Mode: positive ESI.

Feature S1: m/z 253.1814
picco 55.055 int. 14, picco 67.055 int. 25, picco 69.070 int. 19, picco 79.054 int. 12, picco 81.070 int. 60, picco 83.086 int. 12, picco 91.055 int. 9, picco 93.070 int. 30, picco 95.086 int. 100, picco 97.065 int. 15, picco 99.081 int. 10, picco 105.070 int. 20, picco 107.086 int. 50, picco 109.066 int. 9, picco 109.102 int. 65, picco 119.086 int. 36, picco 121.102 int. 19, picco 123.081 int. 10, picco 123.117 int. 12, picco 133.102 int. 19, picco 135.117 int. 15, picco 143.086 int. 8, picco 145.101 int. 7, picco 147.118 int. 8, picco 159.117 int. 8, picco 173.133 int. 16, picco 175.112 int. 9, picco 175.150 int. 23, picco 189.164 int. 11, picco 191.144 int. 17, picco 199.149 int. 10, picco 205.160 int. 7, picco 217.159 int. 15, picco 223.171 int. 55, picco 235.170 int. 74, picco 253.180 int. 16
Likely formula C15H24O3 ([M+H]+, ion C15H25O3+). Confidence 0.87. Observed at 4.1 min.
Annotated peaks: 55.055 C4H7+ | 67.055 C5H7+ | 69.070 C5H9+ | 79.054 C6H7+ | 81.070 C6H9+ | 83.086 C6H11+ | 91.055 C7H7+ | 93.070 C7H9+ | 95.086 C7H11+ | 97.065 C6H9O+ | 99.081 C6H11O+ | 105.070 C8H9+ | 107.086 C8H11+ | 109.066 C7H9O+ | 109.102 C8H13+ | 119.086 C9H11+ | 121.102 C9H13+ | 123.081 C8H11O+ | 123.117 C9H15+ | 133.102 C10H13+ | 135.117 C10H15+ | 147.118 C11H15+ | 159.117 C12H15+ | 173.133 C13H17+ | 175.112 C12H15O+ | 175.150 C13H19+ | 189.164 C14H21+ | 191.144 C13H19O+ | 199.149 C15H19+ | 205.160 C14H21O+ | 217.159 C15H21O+ | 223.171 C14H23O2+ | 235.170 C15H23O2+ | 253.180 C15H25O3+ precursor

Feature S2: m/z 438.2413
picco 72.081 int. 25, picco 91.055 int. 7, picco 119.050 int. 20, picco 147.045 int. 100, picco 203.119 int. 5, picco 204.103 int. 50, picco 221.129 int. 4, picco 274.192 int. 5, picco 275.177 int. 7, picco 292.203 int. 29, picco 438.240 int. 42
Tentative: Dicoumaroyl Spermidine (C25H31N3O4, [M+H]+), O=C(C=Cc1ccc(O)cc1)NCCCCNCCCNC(=O)C=Cc1ccc(O)cc1, or a close isomer. Compound class: Benzene and substituted derivatives. Observed at 4.0 min.
Annotated peaks: 72.081 C4H10N+ | 119.050 C8H7O+ | 147.045 C9H7O2+ | 203.119 C12H15N2O+ | 204.103 C12H14NO2+ | 221.129 C12H17N2O2+ | 274.192 C16H24N3O+ | 275.177 C16H23N2O2+ | 292.203 C16H26N3O2+ | 438.240 C25H32N3O4+ precursor

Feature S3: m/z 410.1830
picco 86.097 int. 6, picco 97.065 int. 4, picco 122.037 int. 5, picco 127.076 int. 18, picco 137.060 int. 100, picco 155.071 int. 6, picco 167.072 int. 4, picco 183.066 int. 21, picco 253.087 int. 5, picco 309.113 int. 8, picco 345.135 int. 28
Likely formula C20H24O8 ([M+NH4]+, ion C20H28NO8+). Confidence 0.95. Observed at 4.1 min.
Annotated peaks: 97.065 C6H9O+ | 127.076 C7H11O2+ | 137.060 C8H9O2+ | 155.071 C8H11O3+ | 183.066 C9H11O4+ | 309.113 C19H17O4+ | 345.135 C19H21O6+
Possible structures for C20H24O8 [M+NH4]+ (probability): COc1cc(C(O)C(CO)Oc2c(OC)cc(C(C)=O)cc2OC)ccc1O: 0.17 | other: 0.83

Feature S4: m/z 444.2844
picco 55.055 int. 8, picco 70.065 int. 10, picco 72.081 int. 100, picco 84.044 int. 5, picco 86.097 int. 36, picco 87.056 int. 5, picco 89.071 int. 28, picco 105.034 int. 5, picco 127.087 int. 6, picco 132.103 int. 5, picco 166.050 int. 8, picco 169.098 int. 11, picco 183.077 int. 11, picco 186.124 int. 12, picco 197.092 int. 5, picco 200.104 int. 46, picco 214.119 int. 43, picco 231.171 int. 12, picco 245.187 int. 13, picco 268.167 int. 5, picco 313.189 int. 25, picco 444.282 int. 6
Likely formula C20H37N5O6 ([M+H]+, ion C20H38N5O6+). Confidence 0.99. Observed at 4.1 min.
Annotated peaks: 55.055 C4H7+ | 70.065 C4H8N+ | 72.081 C4H10N+ | 84.044 C4H6NO+ | 86.097 C5H12N+ | 87.056 C3H7N2O+ | 89.071 C3H9N2O+ | 105.034 C7H5O+ | 127.087 C6H11N2O+ | 132.103 C6H14NO2+ | 166.050 C8H8NO3+ | 169.098 C8H13N2O2+ | 183.077 C8H11N2O3+ | 186.124 C8H16N3O2+ | 197.092 C9H13N2O3+ | 200.104 C8H14N3O3+ | 214.119 C9H16N3O3+ | 231.171 C11H23N2O3+ | 245.187 C12H25N2O3+ | 268.167 C13H22N3O3+ | 313.189 C14H25N4O4+ | 444.282 C20H38N5O6+ precursor

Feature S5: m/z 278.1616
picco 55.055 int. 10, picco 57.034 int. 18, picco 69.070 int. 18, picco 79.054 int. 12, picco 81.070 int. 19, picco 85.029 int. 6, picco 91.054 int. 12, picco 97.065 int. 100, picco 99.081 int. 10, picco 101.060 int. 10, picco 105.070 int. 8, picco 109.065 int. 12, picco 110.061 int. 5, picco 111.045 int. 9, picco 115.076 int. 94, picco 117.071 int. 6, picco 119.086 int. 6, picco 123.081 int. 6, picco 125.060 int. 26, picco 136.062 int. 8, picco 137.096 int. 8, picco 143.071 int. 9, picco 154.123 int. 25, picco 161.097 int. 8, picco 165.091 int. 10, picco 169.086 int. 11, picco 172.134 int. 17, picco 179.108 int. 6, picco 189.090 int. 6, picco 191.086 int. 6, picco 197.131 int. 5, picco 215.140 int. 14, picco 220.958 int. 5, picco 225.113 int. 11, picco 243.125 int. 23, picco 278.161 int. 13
The ion is C12H24NO6+. Confidence 0.98. Observed at 4.1 min.
Annotated peaks: 55.055 C4H7+ | 57.034 C3H5O+ | 69.070 C5H9+ | 79.054 C6H7+ | 81.070 C6H9+ | 85.029 C4H5O2+ | 91.054 C7H7+ | 97.065 C6H9O+ | 99.081 C6H11O+ | 101.060 C5H9O2+ | 105.070 C8H9+ | 109.065 C7H9O+ | 111.045 C6H7O2+ | 115.076 C6H11O2+ | 117.071 C9H9+ | 119.086 C9H11+ | 123.081 C8H11O+ | 125.060 C7H9O2+ | 137.096 C9H13O+ | 143.071 C7H11O3+ | 154.123 C9H16NO+ | 161.097 C11H13O+ | 165.091 C10H13O2+ | 169.086 C9H13O3+ | 172.134 C9H18NO2+ | 179.108 C11H15O2+ | 225.113 C12H17O4+ | 243.125 C12H19O5+ | 278.161 C12H24NO6+ precursor

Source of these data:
Source: Mus musculus
Acquired on: Q Exactive
Dataset: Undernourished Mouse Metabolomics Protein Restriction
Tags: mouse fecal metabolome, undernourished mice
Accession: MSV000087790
